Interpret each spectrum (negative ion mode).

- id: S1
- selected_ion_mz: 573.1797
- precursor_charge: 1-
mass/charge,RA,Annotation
68.996,100,CH2NaO2-
78.959,2,
112.986,52,C2H2NaO4-
-> The ion is C23H34NaO15-. This ion alone may not settle the call. (p = 0.94). RT 424 s. CE 60.

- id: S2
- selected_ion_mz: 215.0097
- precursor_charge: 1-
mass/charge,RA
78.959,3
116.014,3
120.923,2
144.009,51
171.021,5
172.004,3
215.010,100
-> Likely formula C10H4N2O4 ([M-H]-, ion C10H3N2O4-). (p = 0.99). RT 431 s. CE 60.
Ranked candidates for C10H4N2O4 [M-H]-: pyrrolo[3,4-f]isoindole-1,3,5,7-tetrone, O=c1[nH]c(=O)c2cc3c(=O)[nH]c(=O)c3cc12 49%; pyrrolo[3,4-e]isoindole-1,3,6,8-tetrone, O=c1[nH]c(=O)c2c1ccc1c(=O)[nH]c(=O)c12 11%; 3,5-diiminofuro[3,4-f][2]benzofuran-1,7-dione, N=c1oc(=O)c2cc3c(=O)oc(=N)c3cc12 4%; other 36%

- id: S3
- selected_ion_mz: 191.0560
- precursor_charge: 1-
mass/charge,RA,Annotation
57.035,2,C3H5O-
58.959,2,
59.014,10,C2H3O2- acetate or sugar cross-ring ion
67.019,3,C4H3O-
69.035,3,C4H5O-
71.014,5,C3H3O2-
73.030,3,C3H5O2-
81.035,4,C5H5O-
83.050,3,C5H7O-
85.030,57,C4H5O2-
87.009,13,C3H3O3-
93.035,21,C6H5O- loss of CH6O5
99.045,2,C5H7O2- loss of C2H4O4
102.949,3,
108.022,1,
109.029,5,C6H5O2- loss of CH6O4
111.045,4,C6H7O2- loss of CH4O4
127.040,6,C6H7O3- loss of CH2O2 + H2O
137.024,1,C7H5O3- loss of 3 H2O
171.030,1,
173.045,2,C7H9O5- loss of H2O
191.056,100,C7H11O6- (precursor)
-> Level 2: Quinic acid | C7H12O6 | [M-H]- | O=C(O)C1(O)CC(O)C(O)C(O)C1. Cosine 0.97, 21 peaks. RT 432 s. CE 60.

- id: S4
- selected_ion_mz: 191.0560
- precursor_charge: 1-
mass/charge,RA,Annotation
57.034,2,C3H5O-
58.959,1,
59.014,10,C2H3O2- acetate or sugar cross-ring ion
67.019,3,C4H3O-
69.035,3,C4H5O-
71.014,4,C3H3O2-
73.030,2,C3H5O2-
81.035,3,C5H5O-
83.050,3,C5H7O-
85.030,52,C4H5O2-
87.009,8,C3H3O3-
93.035,19,C6H5O- loss of CH6O5
99.045,2,C5H7O2- loss of C2H4O4
102.949,2,
108.022,1,
109.030,5,C6H5O2- loss of CH6O4
111.045,3,C6H7O2- loss of CH4O4
127.040,6,C6H7O3- loss of CH2O2 + H2O
171.030,2,
173.046,2,C7H9O5- loss of H2O
191.056,100,C7H11O6- (precursor)
-> Neutral formula C7H12O6 ([M-H]-); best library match Quinic acid, SMILES O=C(O)C1(O)CC(O)C(O)C(O)C1. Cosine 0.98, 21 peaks. RT 423 s. CE 60.

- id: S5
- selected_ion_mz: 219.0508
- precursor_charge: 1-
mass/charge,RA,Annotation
67.019,39,C4H3O-
78.959,23,
87.010,21,C3H3O3-
88.101,17,
93.035,100,C6H5O-
99.926,27,
126.885,18,
164.196,22,
173.046,42,C7H9O5- loss of CH2O2
191.056,31,C7H11O6- loss of CO
191.160,20,
219.052,22,C8H11O7- (precursor)
-> The ion is C8H11O7-. (p = 1.00). RT 428 s. CE 60.

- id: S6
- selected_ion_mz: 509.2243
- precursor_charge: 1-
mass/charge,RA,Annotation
55.019,4,
59.014,100,C2H3O2-
68.996,5,
69.035,4,C4H5O-
71.014,67,C3H3O2-
73.030,18,C3H5O2-
83.014,7,C4H3O2-
85.030,21,C4H5O2-
89.024,45,C3H5O3-
97.030,4,C5H5O2-
99.009,11,C4H3O3-
99.926,7,
100.934,72,
101.025,39,C4H5O3-
113.025,12,C5H5O3-
115.921,17,
119.035,11,C4H7O4-
125.025,8,C6H5O3-
130.944,16,
131.035,10,C5H7O4-
149.045,20,C5H9O5-
161.046,14,C6H9O5-
165.092,13,C10H13O2-
166.095,4,
167.098,6,
233.066,7,C9H13O7-
331.177,25,C16H27O7-
463.219,13,C21H35O11- loss of CH2O2
-> The ion is C22H37O13-. (p = 1.00). RT 424 s. CE 60.

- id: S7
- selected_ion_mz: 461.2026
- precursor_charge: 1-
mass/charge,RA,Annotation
57.035,6,C3H5O-
59.014,100,C2H3O2-
71.014,64,C3H3O2-
73.029,20,C3H5O2-
81.071,7,C6H9-
81.993,4,
83.050,7,C5H7O-
85.029,12,C4H5O2-
89.025,28,C3H5O3-
101.024,28,C4H5O3-
113.025,9,C5H5O3-
115.040,5,C5H7O3-
119.035,15,C4H7O4-
121.103,8,C9H13-
126.978,4,
131.036,4,C5H7O4-
145.103,5,C11H13-
151.061,24,C5H11O5-
163.113,9,C11H15O-
165.092,82,C10H13O2-
179.057,8,C6H11O6-
179.108,21,C11H15O2-
207.103,27,C12H15O3-
313.115,10,C11H21O10-
-> The ion is C21H33O11-. (p = 1.00). RT 424 s. CE 60.

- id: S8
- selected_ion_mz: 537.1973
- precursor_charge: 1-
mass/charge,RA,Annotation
59.014,32,C2H3O2-
71.014,4,
73.029,5,C3H5O2-
85.029,6,C4H5O2-
89.024,6,C3H5O3-
101.025,5,C4H5O3-
103.040,6,C4H7O3-
108.022,3,
119.035,4,
119.050,4,
122.037,8,
134.037,60,C8H6O2-•
135.045,12,C8H7O2-
145.030,9,C9H5O2-
146.037,84,C9H6O2-•
147.045,25,C9H7O2-
149.061,39,C9H9O2-
161.061,15,C10H9O2-
162.032,3,
163.040,4,C9H7O3-
163.062,4,C6H11O5-
164.048,42,C9H8O3-•
167.072,17,C9H11O3-
179.072,100,C10H11O3-
312.121,5,
313.130,17,C15H21O7-
461.183,5,C24H29O9- loss of C2H4O3
473.184,14,
-> The ion is C26H33O12-. (p = 1.00). RT 426 s. CE 60.

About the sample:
Species: Quercus ilex
Instrument: Thermo Q Exactive Orbitrap
Sample metadata: material: leaf; method: negative mode; treatment: combined stress (P. cinnamomi inoculation plus drought); time: day 12; chromatography: Reversed phase; ACQUITY UPLC BEH C18 (100 x 2.1mm,1.7um)
Study: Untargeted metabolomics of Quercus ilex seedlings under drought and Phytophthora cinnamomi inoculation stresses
